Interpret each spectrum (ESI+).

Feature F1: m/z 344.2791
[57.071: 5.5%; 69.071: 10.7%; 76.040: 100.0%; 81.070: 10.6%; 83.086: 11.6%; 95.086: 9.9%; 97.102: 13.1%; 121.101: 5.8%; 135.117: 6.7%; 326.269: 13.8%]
Ion formula C19H38NO4+; adduct and structure open. Class: Carboxylic acids and derivatives. Estimated probability 1.00. RT = 6.8 min.
Peak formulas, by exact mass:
- m/z 57.071 C4H9+
- m/z 69.071 C5H9+
- m/z 76.040 C2H6NO2+
- m/z 81.070 C6H9+
- m/z 83.086 C6H11+
- m/z 95.086 C7H11+
- m/z 97.102 C7H13+
- m/z 121.101 C9H13+
- m/z 135.117 C10H15+
- m/z 326.269 C19H36NO3+ (H2O lost)

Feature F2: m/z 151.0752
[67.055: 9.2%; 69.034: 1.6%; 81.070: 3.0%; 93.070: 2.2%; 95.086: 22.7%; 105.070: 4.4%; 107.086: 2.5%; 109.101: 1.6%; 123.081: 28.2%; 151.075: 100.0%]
Ion formula C9H11O2+; adduct and structure open. Estimated probability 1.00. RT = 6.8 min.
Peak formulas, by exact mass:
- m/z 67.055 C5H7+ (C4H4O2 lost)
- m/z 69.034 C4H5O+ (C5H6O lost)
- m/z 81.070 C6H9+ (C3H2O2 lost)
- m/z 93.070 C7H9+ (C2H2O2 lost)
- m/z 95.086 C7H11+ (C2O2 lost)
- m/z 105.070 C8H9+ (CH2O2 lost)
- m/z 107.086 C8H11+ (CO2 lost)
- m/z 123.081 C8H11O+ (CO lost)
- m/z 151.075 C9H11O2+ (precursor)

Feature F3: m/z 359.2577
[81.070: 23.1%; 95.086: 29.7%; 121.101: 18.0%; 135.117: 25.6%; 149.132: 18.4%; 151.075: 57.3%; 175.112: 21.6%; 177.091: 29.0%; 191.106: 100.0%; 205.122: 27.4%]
Ion formula C23H35O3+; adduct and structure open. Estimated probability 1.00. RT = 6.8 min.
Peak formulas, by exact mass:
- m/z 81.070 C6H9+
- m/z 95.086 C7H11+
- m/z 121.101 C9H13+
- m/z 135.117 C10H15+
- m/z 149.132 C11H17+
- m/z 151.075 C9H11O2+
- m/z 175.112 C12H15O+ (C11H20O2 lost)
- m/z 177.091 C11H13O2+ (C12H22O lost)
- m/z 191.106 C12H15O2+ (C11H20O lost)
- m/z 205.122 C13H17O2+ (C10H18O lost)

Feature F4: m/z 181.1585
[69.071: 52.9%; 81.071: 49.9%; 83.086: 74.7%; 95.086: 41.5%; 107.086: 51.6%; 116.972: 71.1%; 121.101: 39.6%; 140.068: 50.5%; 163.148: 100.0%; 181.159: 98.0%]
Ion formula C12H21O+; adduct and structure open. Estimated probability 1.00. RT = 6.9 min.
Peak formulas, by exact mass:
- m/z 69.071 C5H9+ (C7H12O lost)
- m/z 81.071 C6H9+ (C6H12O lost)
- m/z 83.086 C6H11+ (C6H10O lost)
- m/z 95.086 C7H11+ (C5H10O lost)
- m/z 107.086 C8H11+ (C4H10O lost)
- m/z 121.101 C9H13+ (C3H8O lost)
- m/z 163.148 C12H19+ (H2O lost)
- m/z 181.159 C12H21O+ (precursor)

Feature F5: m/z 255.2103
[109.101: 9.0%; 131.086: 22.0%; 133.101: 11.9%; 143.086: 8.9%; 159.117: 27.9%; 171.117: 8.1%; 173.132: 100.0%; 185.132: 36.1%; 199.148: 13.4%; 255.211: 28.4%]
Ion formula C19H27+; adduct and structure open. Estimated probability 1.00. RT = 6.9 min.
Peak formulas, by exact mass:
- m/z 109.101 C8H13+ (C11H14 lost)
- m/z 131.086 C10H11+ (C9H16 lost)
- m/z 133.101 C10H13+ (C9H14 lost)
- m/z 143.086 C11H11+ (C8H16 lost)
- m/z 159.117 C12H15+ (C7H12 lost)
- m/z 171.117 C13H15+ (C6H12 lost)
- m/z 173.132 C13H17+ (C6H10 lost)
- m/z 185.132 C14H17+ (C5H10 lost)
- m/z 199.148 C15H19+ (C4H8 lost)
- m/z 255.211 C19H27+ (precursor)
Possible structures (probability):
- 0.33 18-Norabieta-8,11,13-trien-4-ol, CC(C)c1ccc2c(c1)CCC1C(C)(O)CCCC21C as [M+H-H2O]+
- 0.17 C=C1CCCC2(C)c3ccc(C(C)C)cc3CCC12 as [M+H]+
- 0.04 CC1=CCC2(C)c3ccc(C(C)C)cc3CCC2C1 as [M+H]+
- 0.46 something else

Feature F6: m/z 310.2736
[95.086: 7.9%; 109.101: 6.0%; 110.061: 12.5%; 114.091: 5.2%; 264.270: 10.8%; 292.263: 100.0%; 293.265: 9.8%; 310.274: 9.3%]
Ion formula C19H36NO2+; adduct and structure open. Estimated probability 1.00. RT = 7.0 min.
Peak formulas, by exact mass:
- m/z 95.086 C7H11+
- m/z 109.101 C8H13+
- m/z 110.061 C6H8NO+
- m/z 114.091 C6H12NO+ (C13H24O lost)
- m/z 264.270 C18H34N+ (CH2O2 lost)
- m/z 292.263 C19H34NO+ (H2O lost)
- m/z 310.274 C19H36NO2+ (precursor)

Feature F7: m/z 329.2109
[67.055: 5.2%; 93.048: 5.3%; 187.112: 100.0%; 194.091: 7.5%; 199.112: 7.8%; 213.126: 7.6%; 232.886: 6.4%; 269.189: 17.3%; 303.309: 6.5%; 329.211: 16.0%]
Likely formula C21H28O3 ([M+H]+, ion C21H29O3+). Class: Prenol lipids. Estimated probability 0.96. RT = 7.0 min.
Peak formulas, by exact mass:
- m/z 67.055 C5H7+
- m/z 187.112 C13H15O+ (C8H14O2 lost)
- m/z 199.112 C14H15O+ (C7H14O2 lost)
- m/z 329.211 C21H29O3+ (precursor)
Possible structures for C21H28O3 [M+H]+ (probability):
- 0.49 methyl 7-oxodehydroabietate, COC(=O)C1(C)CCCC2(C)c3ccc(C(C)C)cc3C(=O)CC12
- 0.14 COC(=O)C1(C)CCCC2(C)c3cc(O)c(C(C)C)cc3C=CC12
- 0.06 C=C(C)c1cc(O)cc2c1CCC1C(C)(C(=O)OC)CCCC21C
- 0.31 something else

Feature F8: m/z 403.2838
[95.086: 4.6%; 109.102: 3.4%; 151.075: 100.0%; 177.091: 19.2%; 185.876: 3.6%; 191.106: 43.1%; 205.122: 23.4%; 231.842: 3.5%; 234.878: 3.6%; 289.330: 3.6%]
Ion formula C25H39O4+; adduct and structure open. Estimated probability 1.00. RT = 7.1 min.
Peak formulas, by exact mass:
- m/z 95.086 C7H11+
- m/z 151.075 C9H11O2+
- m/z 177.091 C11H13O2+
- m/z 191.106 C12H15O2+
- m/z 205.122 C13H17O2+ (C12H22O2 lost)

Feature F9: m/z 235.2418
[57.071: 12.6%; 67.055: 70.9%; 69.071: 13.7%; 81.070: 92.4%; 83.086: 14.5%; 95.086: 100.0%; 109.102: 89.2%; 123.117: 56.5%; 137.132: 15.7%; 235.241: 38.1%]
Ion formula C17H31+; adduct and structure open. Estimated probability 1.00. RT = 7.1 min.
Peak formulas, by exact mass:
- m/z 57.071 C4H9+ (C13H22 lost)
- m/z 67.055 C5H7+ (C12H24 lost)
- m/z 69.071 C5H9+ (C12H22 lost)
- m/z 81.070 C6H9+ (C11H22 lost)
- m/z 83.086 C6H11+ (C11H20 lost)
- m/z 95.086 C7H11+ (C10H20 lost)
- m/z 109.102 C8H13+ (C9H18 lost)
- m/z 123.117 C9H15+ (C8H16 lost)
- m/z 137.132 C10H17+ (C7H14 lost)
- m/z 235.241 C17H31+ (precursor)
Possible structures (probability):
- 0.12 heptadeca-8,10-dien-7-ol, CCCCCCC=CC=CC(O)CCCCCC as [M+H-H2O]+
- 0.12 heptadeca-9,11-dien-8-ol, CCCCCC=CC=CC(O)CCCCCCC as [M+H-H2O]+
- 0.12 heptadeca-7,9-dien-6-ol, CCCCCCCC=CC=CC(O)CCCCC as [M+H-H2O]+
- 0.08 3Z,6Z,9Z-Heptadecatriene, CCC=CCC=CCC=CCCCCCCC as [M+H]+
- 0.56 something else

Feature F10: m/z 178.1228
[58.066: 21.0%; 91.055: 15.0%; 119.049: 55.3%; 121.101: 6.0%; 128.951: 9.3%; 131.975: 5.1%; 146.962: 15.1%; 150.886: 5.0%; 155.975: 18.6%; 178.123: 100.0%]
Ion formula C11H16NO+; adduct and structure open. Estimated probability 1.00. RT = 7.4 min.
Peak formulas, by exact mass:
- m/z 58.066 C3H8N+ (C8H8O lost)
- m/z 91.055 C7H7+ (C4H9NO lost)
- m/z 119.049 C8H7O+ (C3H9N lost)
- m/z 121.101 C9H13+ (C2H3NO lost)
- m/z 178.123 C11H16NO+ (precursor)
Possible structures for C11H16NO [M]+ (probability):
- 0.28 (2-formylphenyl)methyl-trimethylazanium, C[N+](C)(C)Cc1ccccc1C=O
- 0.17 trimethyl(phenacyl)azanium, C[N+](C)(C)CC(=O)c1ccccc1
- 0.11 (3-formylphenyl)methyl-trimethylazanium, C[N+](C)(C)Cc1cccc(C=O)c1
- 0.07 (4-formylphenyl)methyl-trimethylazanium, C[N+](C)(C)Cc1ccc(C=O)cc1
- 0.37 something else

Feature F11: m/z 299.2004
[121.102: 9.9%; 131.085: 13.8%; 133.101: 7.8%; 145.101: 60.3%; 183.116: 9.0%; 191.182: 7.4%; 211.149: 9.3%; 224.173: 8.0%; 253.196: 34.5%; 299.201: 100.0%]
Ion formula C20H27O2+; adduct and structure open. Estimated probability 0.98. RT = 7.4 min.
Peak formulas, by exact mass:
- m/z 121.102 C9H13+ (C11H14O2 lost)
- m/z 131.085 C10H11+ (C10H16O2 lost)
- m/z 133.101 C10H13+ (C10H14O2 lost)
- m/z 145.101 C11H13+ (C9H14O2 lost)
- m/z 183.116 C14H15+ (C6H12O2 lost)
- m/z 211.149 C16H19+ (C4H8O2 lost)
- m/z 253.196 C19H25+ (CH2O2 lost)
- m/z 299.201 C20H27O2+ (precursor)

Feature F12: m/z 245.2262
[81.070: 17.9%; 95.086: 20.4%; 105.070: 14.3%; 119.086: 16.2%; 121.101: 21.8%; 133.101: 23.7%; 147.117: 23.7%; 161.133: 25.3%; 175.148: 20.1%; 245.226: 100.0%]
Ion formula C18H29+; adduct and structure open. Estimated probability 1.00. RT = 7.5 min.
Peak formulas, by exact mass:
- m/z 81.070 C6H9+ (C12H20 lost)
- m/z 95.086 C7H11+ (C11H18 lost)
- m/z 105.070 C8H9+ (C10H20 lost)
- m/z 119.086 C9H11+ (C9H18 lost)
- m/z 121.101 C9H13+ (C9H16 lost)
- m/z 133.101 C10H13+ (C8H16 lost)
- m/z 147.117 C11H15+ (C7H14 lost)
- m/z 161.133 C12H17+ (C6H12 lost)
- m/z 175.148 C13H19+ (C5H10 lost)
- m/z 245.226 C18H29+ (precursor)

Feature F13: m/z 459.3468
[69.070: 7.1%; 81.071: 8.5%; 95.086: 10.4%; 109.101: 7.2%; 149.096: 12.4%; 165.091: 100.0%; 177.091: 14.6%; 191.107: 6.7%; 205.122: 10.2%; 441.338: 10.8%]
Ion formula C29H47O4+; adduct and structure open. Class: Prenol lipids. Estimated probability 1.00. RT = 7.8 min.
Peak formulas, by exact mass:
- m/z 69.070 C5H9+
- m/z 81.071 C6H9+
- m/z 95.086 C7H11+
- m/z 109.101 C8H13+
- m/z 149.096 C10H13O+
- m/z 165.091 C10H13O2+
- m/z 177.091 C11H13O2+
- m/z 191.107 C12H15O2+
- m/z 205.122 C13H17O2+
- m/z 441.338 C29H45O3+ (H2O lost)

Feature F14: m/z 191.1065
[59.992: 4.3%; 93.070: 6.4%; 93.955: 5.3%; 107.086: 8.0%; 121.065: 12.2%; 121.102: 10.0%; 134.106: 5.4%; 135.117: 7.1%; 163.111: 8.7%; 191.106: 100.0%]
Ion formula C12H15O2+; adduct and structure open. Estimated probability 0.97. RT = 7.9 min.
Peak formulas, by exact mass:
- m/z 93.070 C7H9+ (C5H6O2 lost)
- m/z 107.086 C8H11+ (C4H4O2 lost)
- m/z 121.065 C8H9O+ (C4H6O lost)
- m/z 121.102 C9H13+ (C3H2O2 lost)
- m/z 135.117 C10H15+ (C2O2 lost)
- m/z 163.111 C11H15O+ (CO lost)
- m/z 191.106 C12H15O2+ (precursor)
Possible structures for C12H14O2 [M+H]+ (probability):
- 0.17 O=CC1=CC2CCCC2C2CC12C=O
- 0.04 3,4,6,7-tetramethyl-3H-1-benzofuran-2-one, Cc1cc(C)c2c(c1C)OC(=O)C2C
- 0.03 3-methyl-3-propan-2-yl-1-benzofuran-2-one, CC(C)C1(C)C(=O)Oc2ccccc21
- 0.76 something else

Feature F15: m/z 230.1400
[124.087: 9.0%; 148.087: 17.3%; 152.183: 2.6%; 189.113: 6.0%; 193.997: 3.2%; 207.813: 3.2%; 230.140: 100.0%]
Ion formula C12H16N5+; adduct and structure open. Estimated probability 1.00. RT = 8.3 min.
Peak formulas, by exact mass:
- m/z 124.087 C6H10N3+ (C6H6N2 lost)
- m/z 148.087 C8H10N3+ (C4H6N2 lost)
- m/z 189.113 C10H13N4+ (C2H3N lost)
- m/z 230.140 C12H16N5+ (precursor)

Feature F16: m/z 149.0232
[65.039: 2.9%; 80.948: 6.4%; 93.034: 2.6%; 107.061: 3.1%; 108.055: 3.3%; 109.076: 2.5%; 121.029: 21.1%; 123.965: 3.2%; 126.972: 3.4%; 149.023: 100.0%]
Ion formula C8H5O3+; adduct and structure open. Estimated probability 0.99. RT = 9.0 min.
Peak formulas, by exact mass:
- m/z 65.039 C5H5+ (C3O3 lost)
- m/z 93.034 C6H5O+ (C2O2 lost)
- m/z 121.029 C7H5O2+ (CO lost)
- m/z 149.023 C8H5O3+ (precursor)

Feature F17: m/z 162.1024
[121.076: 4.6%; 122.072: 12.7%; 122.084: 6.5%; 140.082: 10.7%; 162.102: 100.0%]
Ion formula C9H12N3+; adduct and structure open. Estimated probability 0.99. RT = 11.7 min.
Peak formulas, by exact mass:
- m/z 121.076 C7H9N2+ (C2H3N lost)
- m/z 122.072 C6H8N3+ (C3H4 lost)
- m/z 122.084 C7H10N2+•
- m/z 162.102 C9H12N3+ (precursor)

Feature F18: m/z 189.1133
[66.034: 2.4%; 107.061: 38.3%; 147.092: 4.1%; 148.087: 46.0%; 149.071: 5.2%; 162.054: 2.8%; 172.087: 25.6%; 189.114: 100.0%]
Ion formula C10H13N4+; adduct and structure open. Estimated probability 0.99. RT = 11.8 min.
Peak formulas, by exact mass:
- m/z 66.034 C4H4N+ (C6H9N3 lost)
- m/z 107.061 C6H7N2+ (C4H6N2 lost)
- m/z 147.092 C9H11N2+ (CH2N2 lost)
- m/z 148.087 C8H10N3+ (C2H3N lost)
- m/z 172.087 C10H10N3+ (NH3 lost)
- m/z 189.114 C10H13N4+ (precursor)

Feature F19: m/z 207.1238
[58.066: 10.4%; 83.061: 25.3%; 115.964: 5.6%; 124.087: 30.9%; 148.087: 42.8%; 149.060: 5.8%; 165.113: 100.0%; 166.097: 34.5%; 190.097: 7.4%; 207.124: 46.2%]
Ion formula C10H15N4O+; adduct and structure open. Estimated probability 1.00. RT = 11.8 min.
Peak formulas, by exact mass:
- m/z 58.066 C3H8N+ (C7H7N3O lost)
- m/z 83.061 C4H7N2+ (C6H8N2O lost)
- m/z 124.087 C6H10N3+ (C4H5NO lost)
- m/z 148.087 C8H10N3+ (C2H5NO lost)
- m/z 165.113 C8H13N4+ (C2H2O lost)
- m/z 166.097 C8H12N3O+ (C2H3N lost)
- m/z 190.097 C10H12N3O+ (NH3 lost)
- m/z 207.124 C10H15N4O+ (precursor)

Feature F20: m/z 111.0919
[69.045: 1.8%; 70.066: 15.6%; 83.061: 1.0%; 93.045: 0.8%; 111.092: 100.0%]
Ion formula C6H11N2+; adduct and structure open. Estimated probability 1.00. RT = 11.8 min.
Peak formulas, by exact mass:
- m/z 69.045 C3H5N2+ (C3H6 lost)
- m/z 70.066 C4H8N+ (C2H3N lost)
- m/z 83.061 C4H7N2+ (C2H4 lost)
- m/z 111.092 C6H11N2+ (precursor)

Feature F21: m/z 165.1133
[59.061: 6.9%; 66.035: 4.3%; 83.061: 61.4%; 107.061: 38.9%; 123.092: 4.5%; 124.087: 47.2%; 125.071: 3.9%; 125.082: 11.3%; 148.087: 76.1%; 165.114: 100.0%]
Ion formula C8H13N4+; adduct and structure open. Estimated probability 1.00. RT = 11.8 min.
Peak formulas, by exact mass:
- m/z 59.061 C2H7N2+ (C6H6N2 lost)
- m/z 66.035 C4H4N+ (C4H9N3 lost)
- m/z 83.061 C4H7N2+ (C4H6N2 lost)
- m/z 107.061 C6H7N2+ (C2H6N2 lost)
- m/z 123.092 C7H11N2+ (CH2N2 lost)
- m/z 124.087 C6H10N3+ (C2H3N lost)
- m/z 125.082 C5H9N4+ (C3H4 lost)
- m/z 148.087 C8H10N3+ (NH3 lost)
- m/z 165.114 C8H13N4+ (precursor)

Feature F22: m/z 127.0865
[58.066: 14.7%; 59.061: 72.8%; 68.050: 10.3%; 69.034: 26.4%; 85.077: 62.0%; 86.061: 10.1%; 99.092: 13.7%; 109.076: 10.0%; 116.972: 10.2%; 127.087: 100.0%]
Likely formula C6H10N2O ([M+H]+, ion C6H11N2O+). Estimated probability 0.91. RT = 11.8 min.
Peak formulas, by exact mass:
- m/z 58.066 C3H8N+ (C3H3NO lost)
- m/z 59.061 C2H7N2+ (C4H4O lost)
- m/z 68.050 C4H6N+ (C2H5NO lost)
- m/z 69.034 C4H5O+ (C2H6N2 lost)
- m/z 85.077 C4H9N2+ (C2H2O lost)
- m/z 86.061 C4H8NO+ (C2H3N lost)
- m/z 99.092 C5H11N2+ (CO lost)
- m/z 109.076 C6H9N2+ (H2O lost)
- m/z 127.087 C6H11N2O+ (precursor)
Possible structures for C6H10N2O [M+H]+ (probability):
- 0.45 2,4-dimethyl-4,5-dihydro-1H-pyrimidin-6-one, CC1=NC(C)CC(=O)N1
- 0.06 2-methyl-1,4,5,6-tetrahydro-1,3-diazepin-7-one, CC1=NCCCC(=O)N1
- 0.49 something else

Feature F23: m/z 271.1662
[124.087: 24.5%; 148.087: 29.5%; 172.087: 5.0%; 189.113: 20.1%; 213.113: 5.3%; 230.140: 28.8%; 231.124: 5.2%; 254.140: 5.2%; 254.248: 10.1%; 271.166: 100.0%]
Ion formula C14H19N6+; adduct and structure open. Another ion of the same compound would help confirm this. Estimated probability 0.98. RT = 11.8 min.
Peak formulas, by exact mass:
- m/z 124.087 C6H10N3+ (C8H9N3 lost)
- m/z 148.087 C8H10N3+ (C6H9N3 lost)
- m/z 172.087 C10H10N3+ (C4H9N3 lost)
- m/z 189.113 C10H13N4+ (C4H6N2 lost)
- m/z 213.113 C12H13N4+ (C2H6N2 lost)
- m/z 230.140 C12H16N5+ (C2H3N lost)
- m/z 254.140 C14H16N5+ (NH3 lost)
- m/z 271.166 C14H19N6+ (precursor)

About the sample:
Species: Rattus norvegicus
MS platform: Q Exactive
Study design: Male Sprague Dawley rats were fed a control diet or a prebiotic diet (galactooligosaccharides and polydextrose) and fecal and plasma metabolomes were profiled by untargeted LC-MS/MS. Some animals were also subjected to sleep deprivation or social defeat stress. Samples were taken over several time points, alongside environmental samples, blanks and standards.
Latitude and longitude as deposited: 42.06 N, 87.67 W
Strain: Sprague Dawley
Treatment: prebiotic diet (GOS and polydextrose)
Material: feces
Extract: methanol-water methanol-water (1:1)
Time: time point 2
Method: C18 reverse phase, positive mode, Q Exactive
Study: ONR Primary - Stool and Plasma
